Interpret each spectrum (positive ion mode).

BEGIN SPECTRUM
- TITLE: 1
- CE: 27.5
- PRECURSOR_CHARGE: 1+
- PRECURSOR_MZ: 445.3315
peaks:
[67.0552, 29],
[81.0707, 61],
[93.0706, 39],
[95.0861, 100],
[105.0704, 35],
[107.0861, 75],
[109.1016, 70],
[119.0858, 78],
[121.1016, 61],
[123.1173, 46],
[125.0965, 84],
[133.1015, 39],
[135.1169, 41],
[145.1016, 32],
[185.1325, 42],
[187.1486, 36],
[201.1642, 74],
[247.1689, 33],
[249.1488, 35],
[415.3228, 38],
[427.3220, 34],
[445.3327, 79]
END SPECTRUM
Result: Level 3: related to the [M+H-H2O]+ ion of Asiatic Acid, CC1CCC2(C(=O)O)CCC3(C)C(=CCC4C5(C)CC(O)C(O)C(C)(CO)C5CCC43C)C2C1C, with -C2H2 (-26.0157 Da). 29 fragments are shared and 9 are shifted. Ion formula C28H45O4+. Treat the relationship as a lead only.
Fragment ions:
  m/z 67.0552 C5H7+
  m/z 81.0707 C6H9+
  m/z 93.0706 C7H9+
  m/z 95.0861 C7H11+
  m/z 105.0704 C8H9+
  m/z 107.0861 C8H11+
  m/z 109.1016 C8H13+
  m/z 119.0858 C9H11+
  m/z 121.1016 C9H13+
  m/z 123.1173 C9H15+
  m/z 125.0965 C8H13O+
  m/z 133.1015 C10H13+
  m/z 135.1169 C10H15+
  m/z 145.1016 C11H13+
  m/z 187.1486 C14H19+
  m/z 201.1642 C15H21+
  m/z 247.1689 C16H23O2+
  m/z 427.3220 C28H43O3+
  m/z 445.3327 C28H45O4+ (precursor)

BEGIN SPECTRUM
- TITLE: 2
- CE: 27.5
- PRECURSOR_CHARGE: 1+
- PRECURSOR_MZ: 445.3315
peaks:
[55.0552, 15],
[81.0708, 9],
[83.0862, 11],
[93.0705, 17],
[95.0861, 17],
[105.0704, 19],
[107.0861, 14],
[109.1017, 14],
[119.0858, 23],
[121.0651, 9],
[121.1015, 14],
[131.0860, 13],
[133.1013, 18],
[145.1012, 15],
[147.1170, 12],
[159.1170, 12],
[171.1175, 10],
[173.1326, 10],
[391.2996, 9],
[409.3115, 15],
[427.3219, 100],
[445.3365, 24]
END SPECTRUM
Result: Composition C28H45O4+; not identified further.
Fragment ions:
  m/z 55.0552 C4H7+
  m/z 81.0708 C6H9+
  m/z 83.0862 C6H11+
  m/z 93.0705 C7H9+
  m/z 95.0861 C7H11+
  m/z 105.0704 C8H9+
  m/z 107.0861 C8H11+
  m/z 109.1017 C8H13+
  m/z 119.0858 C9H11+
  m/z 121.0651 C8H9O+
  m/z 121.1015 C9H13+
  m/z 131.0860 C10H11+
  m/z 133.1013 C10H13+
  m/z 145.1012 C11H13+
  m/z 147.1170 C11H15+
  m/z 159.1170 C12H15+
  m/z 171.1175 C13H15+
  m/z 173.1326 C13H17+
  m/z 391.2996 C28H39O+
  m/z 409.3115 C28H41O2+
  m/z 427.3219 C28H43O3+
  m/z 445.3365 C28H45O4+ (precursor)

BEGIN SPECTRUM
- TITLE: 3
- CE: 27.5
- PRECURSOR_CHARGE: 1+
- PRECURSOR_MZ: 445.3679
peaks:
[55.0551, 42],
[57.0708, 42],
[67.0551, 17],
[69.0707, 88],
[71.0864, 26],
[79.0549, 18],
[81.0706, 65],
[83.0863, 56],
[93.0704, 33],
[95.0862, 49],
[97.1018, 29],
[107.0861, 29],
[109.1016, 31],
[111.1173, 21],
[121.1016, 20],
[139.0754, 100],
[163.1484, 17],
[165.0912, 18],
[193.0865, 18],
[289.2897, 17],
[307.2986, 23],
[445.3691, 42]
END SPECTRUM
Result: Composition C29H49O3+; not identified further.
Structure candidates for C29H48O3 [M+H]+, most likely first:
  Cc1c(C)c2c(c(C=O)c1O)CCC(C)(CCCC(C)CCCC(C)CCCC(C)C)O2, p=8%
  CC(=CCC1=C(C)C(=O)C2(C)OC2(C)C1=O)CCCC(C)CCCC(C)CCCC(C)C, p=4%
  none of these, p=88%
Fragment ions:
  m/z 55.0551 C4H7+
  m/z 57.0708 C4H9+
  m/z 67.0551 C5H7+
  m/z 69.0707 C5H9+
  m/z 71.0864 C5H11+
  m/z 79.0549 C6H7+
  m/z 81.0706 C6H9+
  m/z 83.0863 C6H11+
  m/z 93.0704 C7H9+
  m/z 95.0862 C7H11+
  m/z 97.1018 C7H13+
  m/z 107.0861 C8H11+
  m/z 109.1016 C8H13+
  m/z 111.1173 C8H15+
  m/z 121.1016 C9H13+
  m/z 139.0754 C8H11O2+
  m/z 163.1484 C12H19+
  m/z 165.0912 C10H13O2+
  m/z 193.0865 C11H13O3+
  m/z 289.2897 C21H37+
  m/z 445.3691 C29H49O3+ (precursor)

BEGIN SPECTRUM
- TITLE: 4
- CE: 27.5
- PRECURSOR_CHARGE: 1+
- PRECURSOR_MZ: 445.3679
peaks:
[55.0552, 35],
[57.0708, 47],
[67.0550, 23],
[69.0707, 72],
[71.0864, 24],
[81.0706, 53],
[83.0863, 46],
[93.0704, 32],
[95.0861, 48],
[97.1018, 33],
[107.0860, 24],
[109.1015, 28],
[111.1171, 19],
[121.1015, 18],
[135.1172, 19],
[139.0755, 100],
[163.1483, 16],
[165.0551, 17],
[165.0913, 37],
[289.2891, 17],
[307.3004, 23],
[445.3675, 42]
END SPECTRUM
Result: Composition C29H49O3+; not identified further.
Structure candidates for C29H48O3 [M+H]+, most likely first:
  Cc1c(C)c2c(c(C=O)c1O)CCC(C)(CCCC(C)CCCC(C)CCCC(C)C)O2, p=8%
  CC(=CCC1=C(C)C(=O)C2(C)OC2(C)C1=O)CCCC(C)CCCC(C)CCCC(C)C, p=4%
  none of these, p=88%
Fragment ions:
  m/z 55.0552 C4H7+
  m/z 57.0708 C4H9+
  m/z 67.0550 C5H7+
  m/z 69.0707 C5H9+
  m/z 71.0864 C5H11+
  m/z 81.0706 C6H9+
  m/z 83.0863 C6H11+
  m/z 93.0704 C7H9+
  m/z 95.0861 C7H11+
  m/z 97.1018 C7H13+
  m/z 107.0860 C8H11+
  m/z 109.1015 C8H13+
  m/z 111.1171 C8H15+
  m/z 121.1015 C9H13+
  m/z 135.1172 C10H15+
  m/z 139.0755 C8H11O2+
  m/z 163.1483 C12H19+
  m/z 165.0551 C9H9O3+
  m/z 165.0913 C10H13O2+
  m/z 289.2891 C21H37+
  m/z 307.3004 C21H39O+
  m/z 445.3675 C29H49O3+ (precursor)

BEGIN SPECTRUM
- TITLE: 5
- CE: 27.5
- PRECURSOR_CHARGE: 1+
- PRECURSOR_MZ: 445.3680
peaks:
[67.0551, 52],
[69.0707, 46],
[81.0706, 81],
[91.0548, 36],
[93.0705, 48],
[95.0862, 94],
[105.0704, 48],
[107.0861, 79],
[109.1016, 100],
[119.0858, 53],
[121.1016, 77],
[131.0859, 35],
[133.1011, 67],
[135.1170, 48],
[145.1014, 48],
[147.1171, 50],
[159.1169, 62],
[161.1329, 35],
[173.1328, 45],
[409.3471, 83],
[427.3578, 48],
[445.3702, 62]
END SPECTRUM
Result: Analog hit: Panaxatriol | CC1(C)CCCC(C)(C2CCC3(C)C2C(O)CC2C4(C)CCC(O)C(C)(C)C4C(O)CC23C)O1 | [M+H-H2O]+ | delta -14.0157 | -CH2. (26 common, 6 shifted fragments) Ion formula C29H49O3+. The formula is firmer than the structure.
Fragment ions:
  m/z 67.0551 C5H7+
  m/z 69.0707 C5H9+
  m/z 81.0706 C6H9+
  m/z 91.0548 C7H7+
  m/z 93.0705 C7H9+
  m/z 95.0862 C7H11+
  m/z 105.0704 C8H9+
  m/z 107.0861 C8H11+
  m/z 109.1016 C8H13+
  m/z 119.0858 C9H11+
  m/z 121.1016 C9H13+
  m/z 131.0859 C10H11+
  m/z 133.1011 C10H13+
  m/z 135.1170 C10H15+
  m/z 145.1014 C11H13+
  m/z 147.1171 C11H15+
  m/z 159.1169 C12H15+
  m/z 161.1329 C12H17+
  m/z 173.1328 C13H17+
  m/z 409.3471 C29H45O+
  m/z 427.3578 C29H47O2+
  m/z 445.3702 C29H49O3+ (precursor)

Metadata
Species named by the depositors: Rosa multiflora
Mass spectrometer: Q Exactive
Dataset: Reference metabolome of Rosa multiflora, several tissues, redundant spectra removed
